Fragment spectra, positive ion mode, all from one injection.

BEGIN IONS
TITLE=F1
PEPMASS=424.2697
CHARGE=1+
299.1856 305 C16H27O5+
237.1487 513 C14H21O3+
193.1226 862 C12H17O2+
175.1120 148 C12H15O+
170.1178 341 C9H16NO2+
151.1120 999 C10H15O+
147.1170 114 C11H15+
133.1013 192
93.0700 111 C7H9+
88.0395 169 C3H6NO2+
END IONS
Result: The ion is C23H38NO6+. Confidence 0.96. RT 10.0 min.

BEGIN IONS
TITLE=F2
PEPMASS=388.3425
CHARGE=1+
388.3426 715 C22H46NO4+ precursor
283.2636 786 C18H35O2+
237.1484 157
169.1225 166 C10H17O2+
141.0912 782 C8H13O2+
132.1021 999 C6H14NO2+
114.0915 126 C6H12NO+
99.0443 76 C5H7O2+
95.0857 93 C7H11+
91.0544 73 C7H7+
END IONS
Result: Likely formula C22H45NO4 ([M+H]+, ion C22H46NO4+). Class: Fatty Acyls. Confidence 0.93. RT 9.9 min.
Candidates for C22H45NO4 [M+H]+, with the chance of each: 2-[bis(2-hydroxyethyl)amino]ethyl hexadecanoate, CCCCCCCCCCCCCCCC(=O)OCCN(CCO)CCO 43% | other 57%

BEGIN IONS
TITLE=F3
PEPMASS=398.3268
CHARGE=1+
398.3266 679 C23H44NO4+ precursor
161.0963 253 C11H13O+
133.1013 276
119.0857 191 C9H11+
117.0701 196 C9H9+
95.0857 187 C7H11+
93.0700 211 C7H9+
91.0544 192 C7H7+
85.0286 999 C4H5O2+
81.0701 192 C6H9+
END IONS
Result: The ion is C23H44NO4+. Confidence 0.97. RT 9.8 min.

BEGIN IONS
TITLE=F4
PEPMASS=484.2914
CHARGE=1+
257.1385 191 C13H21O5+
239.1281 905 C13H19O4+
225.1122 155 C12H17O4+
207.1019 361 C12H15O3+
193.1226 999 C12H17O2+
179.1069 659 C11H15O2+
165.0913 217 C10H13O2+
161.0964 231 C11H13O+
133.1014 371
119.0857 308 C9H11+
END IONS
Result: Likely formula C25H38O8 ([M+NH4]+, ion C25H42NO8+). Confidence 0.96. RT 9.6 min.

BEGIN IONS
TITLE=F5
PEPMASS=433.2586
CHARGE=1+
223.1326 830 C13H19O3+
191.1069 462 C12H15O2+
163.1120 487 C11H15O+
151.1119 509 C10H15O+
149.0962 853
145.1013 678
133.1013 551
131.0857 999
119.0857 480 C9H11+
107.0857 598 C8H11+
END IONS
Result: The ion is C25H37O6+. Confidence 1.00. RT 9.7 min.

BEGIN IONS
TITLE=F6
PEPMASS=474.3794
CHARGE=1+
474.3795 999 C26H52NO6+ precursor
236.1496 72 C10H22NO5+
151.1120 48 C10H15O+
144.1022 37 C7H14NO2+
133.1014 49
121.1014 33
107.0857 46 C8H11+
100.1122 39 C6H14N+
95.0856 42 C7H11+
81.0701 33 C6H9+
END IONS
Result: Lipid: LDGTS 16:0 (C26H51NO6, [M+H]+). RT 10.0 min.

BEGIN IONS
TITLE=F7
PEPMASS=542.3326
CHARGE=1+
231.1747 562 C16H23O+
213.1641 981 C16H21+
147.1171 685 C11H15+
145.1014 435
133.1013 917
131.0857 461
129.0548 999 C6H9O3+
127.0392 514 C6H7O3+
121.1013 442
83.0494 658 C5H7O+
END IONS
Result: Likely formula C28H44O9 ([M+NH4]+, ion C28H48NO9+). Confidence 0.90. RT 10.0 min.

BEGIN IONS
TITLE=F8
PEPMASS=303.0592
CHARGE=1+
285.2427 135
223.1331 759 C13H19O3+ (HBr lost)
205.1224 299 C13H17O2+ (H3BrO lost)
191.1067 372 C12H15O2+
163.1118 345 C11H15O+
149.0962 833
145.1013 675
131.0856 999
121.1013 189
107.0856 149 C8H11+
END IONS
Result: Likely formula C13H19BrO3 ([M+H]+, ion C13H20BrO3+). Confidence 0.91. RT 9.9 min.

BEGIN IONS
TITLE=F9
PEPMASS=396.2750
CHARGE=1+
347.1855 67
211.1331 52 C12H19O3+
185.1539 168 C11H21O2+
169.1226 141 C10H17O2+
151.1120 999 C10H15O+
133.1014 123
109.1013 87 C8H13+
109.0651 54 C7H9O+
107.0857 902 C8H11+
93.0701 93 C7H9+
END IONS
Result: Likely formula C22H34O5 ([M+NH4]+, ion C22H38NO5+). Confidence 0.98. RT 9.6 min.

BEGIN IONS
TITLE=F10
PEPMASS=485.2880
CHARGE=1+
449.2671 60 C22H42O7P+ (2 H2O lost)
313.2742 999 C19H37O3+
285.2428 148
155.0106 119 C3H8O5P+
139.0156 73
109.1013 51 C8H13+
98.9843 65
95.0857 85
85.1014 56
81.0702 54
END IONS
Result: C22H45O9P, [M+H]+: LPG 16:0 or an isomer (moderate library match). Branching and the place of the chain on the backbone are not determined. RT 9.5 min.

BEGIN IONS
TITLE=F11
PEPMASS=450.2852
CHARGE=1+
223.1329 815 C13H19O3+
205.1224 306 C13H17O2+
191.1066 198 C12H15O2+
163.1117 151 C11H15O+
149.0961 270
145.1012 410
131.0855 999
121.1012 64
121.0648 45 C8H9O+
107.0855 44 C8H11+
END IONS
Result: The ion is C25H40NO6+. Confidence 1.00. RT 10.1 min.

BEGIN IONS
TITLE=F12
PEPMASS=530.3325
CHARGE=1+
259.2060 999
241.1953 954 C18H25+
175.1483 709 C13H19+
161.1327 992 C12H17+
159.1171 412 C12H15+
147.1170 539 C11H15+
133.1013 528
119.0857 528 C9H11+
105.0700 503 C8H9+
95.0856 413 C7H11+
END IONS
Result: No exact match. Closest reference: a known compound, C=C1C(OC2OC(CO)C(O)C(O)C2O)CC2C(C)(C)C(O)CCC2(C)C1CCC(C)=CCO ([M+NH4]+ 502.3374), shifted by +27.9949 (+CO). Likely C27H44O9, observed as [M+NH4]+. The link is tentative. RT 9.7 min.

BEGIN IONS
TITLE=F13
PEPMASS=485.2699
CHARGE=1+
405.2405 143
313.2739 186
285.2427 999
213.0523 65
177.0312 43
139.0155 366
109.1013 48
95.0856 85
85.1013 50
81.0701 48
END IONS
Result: No confident match or formula. RT 9.5 min.

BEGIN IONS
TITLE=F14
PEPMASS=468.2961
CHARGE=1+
359.2222 533 C22H31O4+
223.1331 613 C13H19O3+
209.1174 908 C12H17O3+
191.1068 466 C12H15O2+
167.1069 632 C10H15O2+
163.1120 280 C11H15O+
151.1119 308 C10H15O+
149.0963 999
145.1013 339
131.0857 759
END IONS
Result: Likely formula C25H38O7 ([M+NH4]+, ion C25H42NO7+). Confidence 0.99. RT 9.7 min.

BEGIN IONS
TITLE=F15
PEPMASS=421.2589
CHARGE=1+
211.1331 999 C12H19O3+
193.1226 561 C12H17O2+
175.1121 240 C12H15O+
155.0708 188 C8H11O3+
151.1120 799 C10H15O+
147.1170 279 C11H15+
133.1013 964
131.0858 173
107.0857 204 C8H11+
93.0701 187 C7H9+
END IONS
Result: The ion is C24H37O6+. Confidence 1.00. RT 10.0 min.

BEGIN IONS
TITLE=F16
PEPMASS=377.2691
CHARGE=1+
359.2594 980 C23H35O3+ (H2O lost)
341.2482 906 C23H33O2+ (2 H2O lost)
177.1277 999 C12H17O+
165.1276 529 C11H17O+
159.1170 833 C12H15+
151.1120 617 C10H15O+
149.1326 527 C11H17+
135.1170 673 C10H15+
107.0856 579 C8H11+
95.0493 842 C6H7O+
END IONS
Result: The ion is C23H37O4+. Confidence 1.00. RT 9.4 min.

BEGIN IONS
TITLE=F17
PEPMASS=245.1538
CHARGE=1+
245.1540 999 C16H21O2+ precursor
227.1434 170 C16H19O+ (H2O lost)
189.0913 87 C12H13O2+ (C4H8 lost)
185.1328 192 C14H17+ (C2H4O2 lost)
161.0965 73 C11H13O+ (C5H8O lost)
149.0964 254
143.0857 47 C11H11+
137.0963 153 C9H13O+
121.0650 69 C8H9O+
109.0650 56 C7H9O+
END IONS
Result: The ion is C16H21O2+. Confidence 1.00. RT 10.1 min.

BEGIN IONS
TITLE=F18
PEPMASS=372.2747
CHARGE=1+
355.2482 179 C20H35O5+ (NH3 lost)
237.1487 987
193.1224 680 C12H17O2+
175.1119 94 C12H15O+
151.1118 999 C10H15O+
149.0962 93
133.1012 176
93.0700 128 C7H9+
89.0598 157
87.0442 173 C4H7O2+
END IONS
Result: Likely formula C20H34O5 ([M+NH4]+, ion C20H38NO5+). Confidence 1.00. RT 10.2 min.
Candidates for C20H34O5 [M+NH4]+, with the chance of each: CCC=CCC1C(=O)CCC1CC(=O)OCCOCCOCCCC (in silico) 15% | other 85%

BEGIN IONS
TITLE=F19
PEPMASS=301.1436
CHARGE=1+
301.1436 917 C18H21O4+ precursor
273.1486 216 C17H21O3+ (CO lost)
255.1380 238 C17H19O2+ (CH2O2 lost)
245.0809 141 C14H13O4+ (C4H8 lost)
241.1224 414 C16H17O2+ (C2H4O2 lost)
233.0810 117 C13H13O4+ (C5H8 lost)
213.1273 121 C15H17O+ (C3H4O3 lost)
175.0754 167 C11H11O2+
121.0648 999 C8H9O+
95.0492 480 C6H7O+
END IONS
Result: The ion is C18H21O4+. Confidence 1.00. RT 9.9 min.

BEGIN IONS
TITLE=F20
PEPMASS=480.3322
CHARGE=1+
462.2576 463
225.1485 918 C13H21O3+
221.1171 541 C13H17O3+
207.1380 543 C13H19O2+
193.1225 399 C12H17O2+
151.1119 899 C10H15O+
147.1171 713 C11H15+
133.1013 999
109.1014 395 C8H13+
105.0701 395 C8H9+
END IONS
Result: The ion is C27H46NO6+. Confidence 0.93. RT 10.2 min.

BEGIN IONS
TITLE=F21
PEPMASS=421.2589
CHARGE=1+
211.1331 943 C12H19O3+
193.1226 542 C12H17O2+
175.1121 166 C12H15O+
167.0706 668 C9H11O3+
155.0705 249 C8H11O3+
151.1120 910 C10H15O+
151.0758 191 C9H11O2+
147.1171 251 C11H15+
133.1013 999
125.0599 171 C7H9O2+
END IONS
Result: The ion is C24H37O6+. Confidence 1.00. RT 9.6 min.

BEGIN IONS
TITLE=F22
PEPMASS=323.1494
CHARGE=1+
291.1237 999 C16H19O5+ (CH4O lost)
263.1280 321 C15H19O4+ (C2H4O2 lost)
259.0969 461 C15H15O4+ (C2H8O2 lost)
231.1020 625 C14H15O3+ (C3H8O3 lost)
217.0865 480 C13H13O3+
199.0755 259
151.1120 266 C10H15O+
123.0806 339 C8H11O+
107.0857 228 C8H11+
95.0493 235 C6H7O+
END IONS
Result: The ion is C17H23O6+. Confidence 1.00. RT 9.4 min.

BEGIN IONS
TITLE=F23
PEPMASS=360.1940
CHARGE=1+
343.1663 901
325.1560 821 C18H26ClO3+ (H2O + NH3 lost)
289.1801 556
271.1696 999
243.1747 682 C17H23O+
233.1174 641
207.1382 465 C13H19O2+
205.1226 718
187.1120 492 C13H15O+
107.0856 665 C8H11+
END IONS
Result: The ion is C18H31ClNO4+. Confidence 0.91. RT 10.0 min.

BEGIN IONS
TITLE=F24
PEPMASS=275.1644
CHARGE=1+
275.1648 121 C17H23O3+ precursor
257.1539 999 C17H21O2+ (H2O lost)
201.0911 158 C13H13O2+ (C4H10O lost)
193.1225 69 C12H17O2+ (C5H6O lost)
189.1036 57
187.0756 46 C12H11O2+ (C5H12O lost)
173.0964 62 C12H13O+
133.1013 73
119.0857 58 C9H11+
END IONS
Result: The ion is C17H23O3+. Confidence 1.00. RT 9.3 min.

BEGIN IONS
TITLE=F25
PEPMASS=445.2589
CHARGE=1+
395.2217 444 C25H31O4+ (CH6O2 lost)
353.2110 679 C23H29O3+ (C3H8O3 lost)
316.1843 456
225.1484 963 C13H21O3+
167.1070 454 C10H15O2+
151.1120 977 C10H15O+
147.1171 775 C11H15+
133.1013 999
107.0856 549 C8H11+
93.0701 469 C7H9+
END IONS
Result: The ion is C26H37O6+. Confidence 0.98. RT 10.3 min.

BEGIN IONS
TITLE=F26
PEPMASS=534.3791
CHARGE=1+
534.3797 999 C31H52NO6+ precursor
516.3694 203 C31H50NO5+ (H2O lost)
498.3592 48 C31H48NO4+ (2 H2O lost)
208.1700 102 C13H22NO+
151.1122 37 C10H15O+
147.1171 38 C11H15+
133.1014 44
112.0759 54 C6H10NO+
107.0857 39 C8H11+
95.0857 57 C7H11+
END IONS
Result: The ion is C31H52NO6+. Confidence 0.97. RT 10.1 min.

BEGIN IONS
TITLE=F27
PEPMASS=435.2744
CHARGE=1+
225.1484 713 C13H21O3+
211.1331 257 C12H19O3+
207.1383 429 C13H19O2+
193.1226 287 C12H17O2+
175.1120 295 C12H15O+
151.1120 999 C10H15O+
151.0758 371 C9H11O2+
147.1170 648 C11H15+
133.1013 847
93.0700 273 C7H9+
END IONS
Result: The ion is C25H39O6+. Class: Fatty Acyls. Confidence 0.99. RT 10.2 min.

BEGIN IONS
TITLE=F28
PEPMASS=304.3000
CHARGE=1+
304.3001 999 C21H38N+ precursor
222.1493 17
212.2375 250 C14H30N+ (C7H8 lost)
91.0543 411 C7H7+
END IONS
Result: The ion is C21H38N+. Class: Benzene and substituted derivatives. Confidence 1.00. RT 9.7 min.

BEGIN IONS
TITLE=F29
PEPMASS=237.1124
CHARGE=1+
237.1122 468 C13H17O4+ precursor
205.0863 94
195.1018 802 C11H15O3+ (C2H2O lost)
187.0757 69 C12H11O2+ (CH6O2 lost)
177.0912 133 C11H13O2+ (C2H4O2 lost)
163.0756 886 C10H11O2+ (C3H6O2 lost)
159.0807 107 C11H11O+ (C2H6O3 lost)
149.0963 57
135.0806 999 C9H11O+
107.0493 111 C7H7O+
END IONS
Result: Level 3: related to the [M+H]+ ion of 1-acetyl-2,4-dimethoxybenzene, COc1ccc(C(C)=O)c(OC)c1, with +C3H4O (+56.0262 Da). That gives C13H16O4 ([M+H]+). The link is tentative. RT 9.6 min.

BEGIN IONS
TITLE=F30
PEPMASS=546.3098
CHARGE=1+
255.1053 398 C13H19O3S+
241.0896 579 C12H17O3S+
223.1331 999 C13H19O3+
209.1174 545 C12H17O3+
197.0633 242 C10H13O2S+
191.1069 384 C12H15O2+
149.0963 405
145.1015 279
131.0857 744
123.0264 285 C7H7S+
END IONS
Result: Likely formula C27H44O8S ([M+NH4]+, ion C27H48NO8S+). Confidence 0.95. RT 10.1 min.

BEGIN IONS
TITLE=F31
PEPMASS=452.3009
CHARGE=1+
225.1487 999 C13H21O3+
211.1329 101 C12H19O3+
207.1381 353 C13H19O2+
193.1224 172 C12H17O2+
175.1119 165 C12H15O+
169.0860 115 C9H13O3+
151.1119 745 C10H15O+
147.1169 474 C11H15+
133.1012 542
105.0699 65 C8H9+
END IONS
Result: Likely formula C25H38O6 ([M+NH4]+, ion C25H42NO6+). Class: Fatty Acyls. Confidence 0.99. RT 10.3 min.

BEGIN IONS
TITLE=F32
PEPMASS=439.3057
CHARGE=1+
193.1588 160 C13H21O+
169.0862 384 C9H13O3+
159.1170 146 C12H15+
141.0911 142 C8H13O2+
137.0598 265 C8H9O2+
109.1013 999 C8H13+
109.0649 164 C7H9O+
95.0492 498 C6H7O+
93.0700 140 C7H9+
81.0701 166 C6H9+
END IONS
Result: The ion is C25H43O6+. Confidence 0.99. RT 10.1 min.

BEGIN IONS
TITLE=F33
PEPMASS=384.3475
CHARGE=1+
384.3478 227 C23H46NO3+ precursor
309.2793 117 C20H37O2+ (C3H9NO lost)
283.2636 999 C18H35O2+
102.0915 300 C5H12NO+
END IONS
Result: Tentative composition C23H46NO3+. Confidence 0.85. RT 10.1 min.
Candidates for C23H45NO3 [M+H]+, with the chance of each: 2-[2-hydroxyethyl(methyl)amino]ethyl (Z)-octadec-9-enoate, CCCCCCCCC=CCCCCCCCC(=O)OCCN(C)CCO 10% | Serinolamide A, CCCCCCCCCCCCCC=CCCC(=O)N(C)C(CO)COC 3% | other 87%

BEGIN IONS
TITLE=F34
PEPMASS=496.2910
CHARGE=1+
461.2539 999 C26H37O7+ (H2O + NH3 lost)
429.2276 216 C25H33O6+ (CH9NO2 lost)
411.2168 267 C25H31O5+ (CH11NO3 lost)
387.2167 235 C23H31O5+
369.2067 255 C23H29O4+
237.1119 229 C13H17O4+
236.1495 870 C10H22NO5+
175.1120 231 C12H15O+
139.0755 249 C8H11O2+
133.1013 266
END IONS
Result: The ion is C26H42NO8+. Confidence 1.00. RT 9.8 min.

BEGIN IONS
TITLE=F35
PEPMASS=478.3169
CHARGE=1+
223.1329 999 C13H19O3+
219.1015 298 C13H15O3+
205.1225 380 C13H17O2+
191.1069 392 C12H15O2+
159.0807 528 C11H11O+
151.1120 441 C10H15O+
149.0964 561
145.1015 423
133.1014 348
131.0857 927
END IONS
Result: The ion is C27H44NO6+. Confidence 1.00. RT 10.1 min.

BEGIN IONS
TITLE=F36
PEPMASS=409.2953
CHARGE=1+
213.1851 513 C13H25O2+
195.1747 588 C13H23O+
177.1641 621 C13H21+
151.1484 504 C11H19+
151.1120 528 C10H15O+
121.1013 702
109.1014 630 C8H13+
107.0856 810 C8H11+
95.0857 999 C7H11+
81.0702 659 C6H9+
END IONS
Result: Likely formula C24H40O5 ([M+H]+, ion C24H41O5+). Confidence 0.85. RT 9.8 min.

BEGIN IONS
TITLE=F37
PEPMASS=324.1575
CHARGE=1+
307.1906 78
239.1280 709
207.1018 267
193.1225 999 C12H17O2+
179.1069 204 C11H15O2+
165.0912 103 C10H13O2+
161.0963 163 C11H13O+
133.1013 280
119.0857 206 C9H11+
91.0542 77 C7H7+
END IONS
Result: The ion is C14H27ClNO5+. Confidence 0.91. RT 9.3 min.

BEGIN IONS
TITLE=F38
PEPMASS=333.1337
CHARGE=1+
333.1332 190 C18H21O6+ precursor
315.1230 148 C18H19O5+ (H2O lost)
287.1281 999 C17H19O4+ (CH2O2 lost)
259.0968 330 C15H15O4+ (C3H6O2 lost)
255.1019 119 C16H15O3+ (C2H6O3 lost)
241.0863 109 C15H13O3+ (C3H8O3 lost)
227.1072 150 C15H15O2+
213.0912 254 C14H13O2+
185.0963 140 C13H13O+
115.0391 121 C5H7O3+
END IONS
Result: Likely formula C18H20O6 ([M+H]+, ion C18H21O6+). Confidence 0.89. RT 9.4 min.

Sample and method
Source given for the study: Ocean Environmental Samples
Mass spectrometer: Q Exactive
Setting: ocean, CCE P2107 cruise
Method: Q Exactive
Title: 220420 CCEP2107JA EnvMetabOrbi
